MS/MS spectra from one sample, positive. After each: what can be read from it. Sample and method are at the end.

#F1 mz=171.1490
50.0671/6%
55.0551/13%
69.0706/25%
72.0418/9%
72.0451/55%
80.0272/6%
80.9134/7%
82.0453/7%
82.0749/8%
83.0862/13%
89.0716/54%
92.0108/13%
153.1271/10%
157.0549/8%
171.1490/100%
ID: Likely formula C9H18N2O ([M+H]+, ion C9H19N2O+). RT 10.8 min.
Annotated peaks: 55.0551 = C4H7+ | 69.0706 = C5H9+ | 72.0451 = C3H6NO+ (loss of C6H13N) | 83.0862 = C6H11+ (loss of C3H8N2O) | 89.0716 = C3H9N2O+ (loss of C6H10) | 171.1490 = C9H19N2O+ precursor

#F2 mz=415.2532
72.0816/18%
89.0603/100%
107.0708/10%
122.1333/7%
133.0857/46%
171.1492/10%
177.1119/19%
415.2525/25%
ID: C18H38O10, seen as [M+H]+; assigned to Nonaethylene glycol, OCCOCCOCCOCCOCCOCCOCCOCCOCCO. RT 9.2 min.
Annotated peaks: 89.0603 = C4H9O2+ | 107.0708 = C4H11O3+ | 133.0857 = C6H13O3+ | 177.1119 = C8H17O4+ | 415.2525 = C18H39O10+ precursor
Structure candidates for C18H38O10 [M+H]+, most likely first: Nonaethylene glycol, OCCOCCOCCOCCOCCOCCOCCOCCOCCO, p=0.90 | something else, p=0.10

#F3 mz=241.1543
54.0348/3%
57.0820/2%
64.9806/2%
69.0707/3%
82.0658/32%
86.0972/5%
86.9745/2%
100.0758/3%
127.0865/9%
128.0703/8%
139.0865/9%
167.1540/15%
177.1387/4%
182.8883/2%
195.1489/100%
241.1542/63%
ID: Likely formula C12H20N2O3 ([M+H]+, ion C12H21N2O3+). RT 8.3 min.
Annotated peaks: 82.0658 = C5H8N+ | 86.0972 = C5H12N+ | 127.0865 = C6H11N2O+ | 128.0703 = C6H10NO2+ | 139.0865 = C7H11N2O+ | 167.1540 = C10H19N2+ (loss of C2H2O3) | 177.1387 = C11H17N2+ (loss of CH2O2 + H2O) | 195.1489 = C11H19N2O+ (loss of CH2O2) | 241.1542 = C12H21N2O3+ precursor
Structure candidates for C12H20N2O3 [M+H]+, most likely first: CCC(C)C(NC(=O)C1=NCCCC1)C(=O)O (in silico), p=0.13 | CC(C)CC(NC(=O)C1=NCCCC1)C(=O)O (in silico), p=0.05 | CCC(C)C(NC(=O)C(C)=C1CNC1)C(=O)O, p=0.03 | something else, p=0.79

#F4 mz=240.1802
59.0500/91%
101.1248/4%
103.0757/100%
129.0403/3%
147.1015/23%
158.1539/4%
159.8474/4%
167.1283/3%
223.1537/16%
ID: C10H22O5, seen as [M+NH4]+; assigned to Tetraglyme, COCCOCCOCCOCCOC. RT 9.5 min.
Annotated peaks: 59.0500 = C3H7O+ | 103.0757 = C5H11O2+ | 147.1015 = C7H15O3+ (loss of C3H11NO2) | 223.1537 = C10H23O5+ (loss of NH3)
Structure candidates for C10H22O5 [M+NH4]+, most likely first: Tetraglyme, COCCOCCOCCOCCOC, p=0.98 | something else, p=0.02

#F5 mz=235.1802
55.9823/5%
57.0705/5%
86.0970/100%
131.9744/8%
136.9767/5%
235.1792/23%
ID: Likely formula C14H22N2O ([M+H]+, ion C14H23N2O+). RT 9.2 min.
Annotated peaks: 57.0705 = C4H9+ | 86.0970 = C5H12N+ | 235.1792 = C14H23N2O+ precursor

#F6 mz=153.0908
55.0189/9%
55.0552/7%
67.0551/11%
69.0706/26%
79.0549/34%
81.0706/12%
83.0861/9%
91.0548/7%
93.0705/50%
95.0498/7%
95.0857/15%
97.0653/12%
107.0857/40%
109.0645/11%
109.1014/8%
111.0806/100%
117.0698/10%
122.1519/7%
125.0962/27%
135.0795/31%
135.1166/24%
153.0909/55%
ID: Composition C9H13O2+; not identified further. RT 8.8 min.
Annotated peaks: 55.0189 = C3H3O+ (loss of C6H10O) | 55.0552 = C4H7+ (loss of C5H6O2) | 67.0551 = C5H7+ (loss of C4H6O2) | 69.0706 = C5H9+ (loss of C4H4O2) | 79.0549 = C6H7+ (loss of C3H6O2) | 81.0706 = C6H9+ (loss of C3H4O2) | 83.0861 = C6H11+ (loss of C3H2O2) | 91.0548 = C7H7+ (loss of C2H6O2) | 93.0705 = C7H9+ (loss of C2H4O2) | 95.0498 = C6H7O+ (loss of C3H6O) | 95.0857 = C7H11+ (loss of C2H2O2) | 97.0653 = C6H9O+ (loss of C3H4O) | 107.0857 = C8H11+ (loss of CH2O2) | 109.0645 = C7H9O+ (loss of C2H4O) | 109.1014 = C8H13+ (loss of CO2) | 111.0806 = C7H11O+ (loss of C2H2O) | 117.0698 = C9H9+ (loss of 2 H2O) | 125.0962 = C8H13O+ (loss of CO) | 153.0909 = C9H13O2+ precursor

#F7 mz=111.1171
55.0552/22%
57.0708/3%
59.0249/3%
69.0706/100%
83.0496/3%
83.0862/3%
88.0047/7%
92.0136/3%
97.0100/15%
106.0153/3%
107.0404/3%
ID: Composition C8H15+; not identified further. RT 9.1 min.
Annotated peaks: 55.0552 = C4H7+ (loss of C4H8) | 69.0706 = C5H9+ (loss of C3H6)

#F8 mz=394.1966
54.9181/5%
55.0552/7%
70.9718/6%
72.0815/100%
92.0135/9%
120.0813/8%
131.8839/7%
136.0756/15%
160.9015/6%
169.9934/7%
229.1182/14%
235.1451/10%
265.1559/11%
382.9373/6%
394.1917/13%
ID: Likely formula C19H27N3O6 ([M+H]+, ion C19H28N3O6+). RT 10.0 min.
Annotated peaks: 55.0552 = C4H7+ | 72.0815 = C4H10N+ | 120.0813 = C8H10N+ | 136.0756 = C8H10NO+ | 229.1182 = C10H17N2O4+ | 235.1451 = C13H19N2O2+ | 265.1559 = C14H21N2O3+
Structure candidates for C19H27N3O6 [M+H]+, most likely first: Glu-Val-Phe, CC(C)C(NC(=O)C(N)CCC(=O)O)C(=O)NC(Cc1ccccc1)C(=O)O, p=0.10 | CC(C)C(NC(=O)CCC(N)C(=O)O)C(=O)NC(Cc1ccccc1)C(=O)O (in silico), p=0.10 | Val-Phe-Glu, CC(C)C(N)C(=O)NC(Cc1ccccc1)C(=O)NC(CCC(=O)O)C(=O)O, p=0.04 | Val-Glu-Phe, CC(C)C(N)C(=O)NC(CCC(=O)O)C(=O)NC(Cc1ccccc1)C(=O)O, p=0.04 | something else, p=0.72

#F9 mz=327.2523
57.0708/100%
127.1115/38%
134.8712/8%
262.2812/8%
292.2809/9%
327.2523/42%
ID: Composition C19H35O4+; not identified further. RT 10.7 min.
Annotated peaks: 57.0708 = C4H9+ | 127.1115 = C8H15O+ | 327.2523 = C19H35O4+ precursor

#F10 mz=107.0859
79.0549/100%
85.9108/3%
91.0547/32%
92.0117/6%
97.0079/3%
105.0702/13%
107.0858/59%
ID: Composition C8H11+; not identified further. RT 11.0 min.
Annotated peaks: 79.0549 = C6H7+ (loss of C2H4) | 91.0547 = C7H7+ (loss of CH4) | 107.0858 = C8H11+ precursor

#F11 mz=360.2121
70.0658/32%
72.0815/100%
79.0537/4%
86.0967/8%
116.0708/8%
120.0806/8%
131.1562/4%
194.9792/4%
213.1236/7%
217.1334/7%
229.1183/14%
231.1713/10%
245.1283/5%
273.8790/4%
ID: Likely formula C16H29N3O6 ([M+H]+, ion C16H30N3O6+). RT 8.8 min.
Annotated peaks: 70.0658 = C4H8N+ | 72.0815 = C4H10N+ | 86.0967 = C5H12N+ | 116.0708 = C5H10NO2+ | 120.0806 = C8H10N+ | 213.1236 = C10H17N2O3+ | 217.1334 = C13H17N2O+ | 229.1183 = C10H17N2O4+ | 231.1713 = C11H23N2O3+ | 245.1283 = C14H17N2O2+

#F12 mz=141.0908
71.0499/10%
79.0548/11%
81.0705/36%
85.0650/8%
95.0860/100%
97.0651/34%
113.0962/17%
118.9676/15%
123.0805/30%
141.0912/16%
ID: Composition C8H13O2+; not identified further. RT 9.7 min.
Annotated peaks: 71.0499 = C4H7O+ (loss of C4H6O) | 79.0548 = C6H7+ (loss of C2H6O2) | 81.0705 = C6H9+ (loss of C2H4O2) | 85.0650 = C5H9O+ (loss of C3H4O) | 95.0860 = C7H11+ (loss of CH2O2) | 97.0651 = C6H9O+ (loss of C2H4O) | 113.0962 = C7H13O+ (loss of CO) | 123.0805 = C8H11O+ (loss of H2O) | 141.0912 = C8H13O2+ precursor

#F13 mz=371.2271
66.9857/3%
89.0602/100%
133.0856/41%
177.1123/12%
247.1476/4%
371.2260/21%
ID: C16H34O9, seen as [M+H]+; assigned to Octaethylene glycol, OCCOCCOCCOCCOCCOCCOCCOCCO. RT 8.5 min.
Annotated peaks: 89.0602 = C4H9O2+ | 133.0856 = C6H13O3+ | 177.1123 = C8H17O4+ | 371.2260 = C16H35O9+ precursor
Structure candidates for C16H34O9 [M+H]+, most likely first: Octaethylene glycol, OCCOCCOCCOCCOCCOCCOCCOCCO, p=0.91 | something else, p=0.09

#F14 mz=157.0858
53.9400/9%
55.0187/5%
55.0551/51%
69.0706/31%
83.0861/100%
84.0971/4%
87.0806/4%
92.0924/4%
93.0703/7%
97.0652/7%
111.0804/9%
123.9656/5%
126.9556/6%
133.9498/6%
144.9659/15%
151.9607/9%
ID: Composition C8H13O3+; not identified further. RT 10.5 min.
Annotated peaks: 55.0187 = C3H3O+ | 55.0551 = C4H7+ | 69.0706 = C5H9+ (loss of C3H4O3) | 83.0861 = C6H11+ (loss of C2H2O3) | 87.0806 = C5H11O+ (loss of C3H2O2) | 93.0703 = C7H9+ (loss of CH2O2 + H2O) | 97.0652 = C6H9O+ (loss of C2H4O2) | 111.0804 = C7H11O+ (loss of CH2O2)

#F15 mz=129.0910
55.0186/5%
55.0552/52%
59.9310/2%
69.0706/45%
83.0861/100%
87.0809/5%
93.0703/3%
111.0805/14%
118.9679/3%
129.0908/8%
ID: Likely formula C7H12O2 ([M+H]+, ion C7H13O2+). RT 10.5 min.
Annotated peaks: 55.0186 = C3H3O+ (loss of C4H10O) | 55.0552 = C4H7+ (loss of C3H6O2) | 69.0706 = C5H9+ (loss of C2H4O2) | 83.0861 = C6H11+ (loss of CH2O2) | 87.0809 = C5H11O+ (loss of C2H2O) | 111.0805 = C7H11O+ (loss of H2O) | 129.0908 = C7H13O2+ precursor
Structure candidates for C7H12O2 [M+H]+, most likely first: CCC1CCCC(=O)O1, p=0.04 | 4-butan-2-yloxetan-2-one, CCC(C)C1CC(=O)O1, p=0.04 | CC1CCC(=O)OC1C, p=0.04 | something else, p=0.88

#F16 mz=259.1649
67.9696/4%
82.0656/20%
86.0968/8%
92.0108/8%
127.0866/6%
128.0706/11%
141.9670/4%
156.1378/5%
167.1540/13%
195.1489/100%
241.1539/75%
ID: Likely formula C12H22N2O4 ([M+H]+, ion C12H23N2O4+). RT 8.5 min.
Annotated peaks: 82.0656 = C5H8N+ | 86.0968 = C5H12N+ | 127.0866 = C6H11N2O+ | 128.0706 = C6H10NO2+ | 156.1378 = C9H18NO+ | 167.1540 = C10H19N2+ (loss of C2H4O4) | 195.1489 = C11H19N2O+ (loss of CH2O2 + H2O)

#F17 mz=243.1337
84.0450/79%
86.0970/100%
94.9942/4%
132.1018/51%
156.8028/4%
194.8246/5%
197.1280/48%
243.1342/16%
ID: Composition C11H19N2O4+; not identified further. RT 9.0 min.
Annotated peaks: 84.0450 = C4H6NO+ | 86.0970 = C5H12N+ | 132.1018 = C6H14NO2+ | 197.1280 = C10H17N2O2+ (loss of CH2O2) | 243.1342 = C11H19N2O4+ precursor

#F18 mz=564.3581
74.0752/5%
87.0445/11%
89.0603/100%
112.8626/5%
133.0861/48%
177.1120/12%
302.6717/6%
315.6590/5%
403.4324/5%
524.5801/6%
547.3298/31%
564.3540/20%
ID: C24H50O13, seen as [M+NH4]+; assigned to dodecaethylene glycol, OCCOCCOCCOCCOCCOCCOCCOCCOCCOCCOCCOCCO. RT 11.0 min.
Annotated peaks: 87.0445 = C4H7O2+ | 89.0603 = C4H9O2+ | 133.0861 = C6H13O3+ | 177.1120 = C8H17O4+ | 564.3540 = C24H54NO13+ precursor
Structure candidates for C24H50O13 [M+NH4]+, most likely first: dodecaethylene glycol, OCCOCCOCCOCCOCCOCCOCCOCCOCCOCCOCCOCCO, p=0.95 | something else, p=0.05

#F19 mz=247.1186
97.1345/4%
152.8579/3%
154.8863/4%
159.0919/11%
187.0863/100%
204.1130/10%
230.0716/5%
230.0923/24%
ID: Likely formula C12H14N4O2 ([M+H]+, ion C12H15N4O2+). RT 11.5 min.
Annotated peaks: 159.0919 = C10H11N2+ (loss of C2H4N2O2) | 187.0863 = C11H11N2O+ (loss of CH4N2O) | 204.1130 = C11H14N3O+ (loss of HNCO) | 230.0923 = C12H12N3O2+ (loss of NH3)

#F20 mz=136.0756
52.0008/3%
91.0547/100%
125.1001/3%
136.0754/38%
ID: Composition C8H10NO+; not identified further. RT 9.0 min.
Annotated peaks: 91.0547 = C7H7+ (loss of CH3NO) | 136.0754 = C8H10NO+ precursor

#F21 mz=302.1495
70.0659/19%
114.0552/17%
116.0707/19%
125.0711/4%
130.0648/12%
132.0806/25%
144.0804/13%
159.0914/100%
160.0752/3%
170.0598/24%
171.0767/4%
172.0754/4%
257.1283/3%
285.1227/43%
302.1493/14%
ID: [M+H]+ of C16H19N3O3: trp-pro, NC(Cc1c[nH]c2ccccc12)C(=O)N1CCCC1C(=O)O, or an isomer much like it. Likely class: Carboxylic acids and derivatives. RT 9.1 min.
Annotated peaks: 70.0659 = C4H8N+ | 114.0552 = C5H8NO2+ | 116.0707 = C5H10NO2+ | 130.0648 = C9H8N+ | 132.0806 = C9H10N+ | 144.0804 = C10H10N+ | 159.0914 = C10H11N2+ | 170.0598 = C11H8NO+ | 171.0767 = C7H11N2O3+ | 302.1493 = C16H20N3O3+ precursor
Structure candidates for C16H19N3O3 [M+H]+, most likely first: trp-pro, NC(Cc1c[nH]c2ccccc12)C(=O)N1CCCC1C(=O)O, p=0.94 | something else, p=0.06

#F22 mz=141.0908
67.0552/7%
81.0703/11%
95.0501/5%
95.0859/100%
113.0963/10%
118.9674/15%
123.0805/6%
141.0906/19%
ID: Composition C8H13O2+; not identified further. RT 10.4 min.
Annotated peaks: 67.0552 = C5H7+ (loss of C3H6O2) | 81.0703 = C6H9+ (loss of C2H4O2) | 95.0501 = C6H7O+ (loss of C2H6O) | 95.0859 = C7H11+ (loss of CH2O2) | 113.0963 = C7H13O+ (loss of CO) | 123.0805 = C8H11O+ (loss of H2O) | 141.0906 = C8H13O2+ precursor

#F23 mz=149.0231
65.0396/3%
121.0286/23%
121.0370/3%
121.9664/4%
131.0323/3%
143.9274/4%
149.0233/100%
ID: Composition C8H5O3+; not identified further. RT 9.4 min.
Annotated peaks: 65.0396 = C5H5+ (loss of C3O3) | 121.0286 = C7H5O2+ (loss of CO) | 149.0233 = C8H5O3+ precursor

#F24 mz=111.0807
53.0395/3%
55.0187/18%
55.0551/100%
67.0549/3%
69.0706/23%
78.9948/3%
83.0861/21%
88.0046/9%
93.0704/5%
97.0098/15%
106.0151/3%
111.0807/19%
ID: Composition C7H11O+; not identified further. RT 10.5 min.
Annotated peaks: 55.0187 = C3H3O+ (loss of C4H8) | 55.0551 = C4H7+ (loss of C3H4O) | 69.0706 = C5H9+ (loss of C2H2O) | 83.0861 = C6H11+ (loss of CO) | 93.0704 = C7H9+ (loss of H2O) | 111.0807 = C7H11O+ precursor
Structure candidates for C7H12O2 [M+H-H2O]+, most likely first: 2-heptenoic acid, CCCCC=CC(=O)O, p=0.13 | 5-propyloxolan-2-one, CCCC1CCC(=O)O1, p=0.06 | something else, p=0.81

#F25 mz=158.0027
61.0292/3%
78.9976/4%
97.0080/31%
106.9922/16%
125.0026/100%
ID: No confident match or formula. RT 8.3 min.

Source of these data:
Mass spectrometer: Q Exactive
Study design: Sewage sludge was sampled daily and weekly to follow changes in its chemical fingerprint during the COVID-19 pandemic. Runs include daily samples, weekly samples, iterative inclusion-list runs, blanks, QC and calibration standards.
Material: sewage sludge
Method: iterative inclusion list acquisition
Dataset: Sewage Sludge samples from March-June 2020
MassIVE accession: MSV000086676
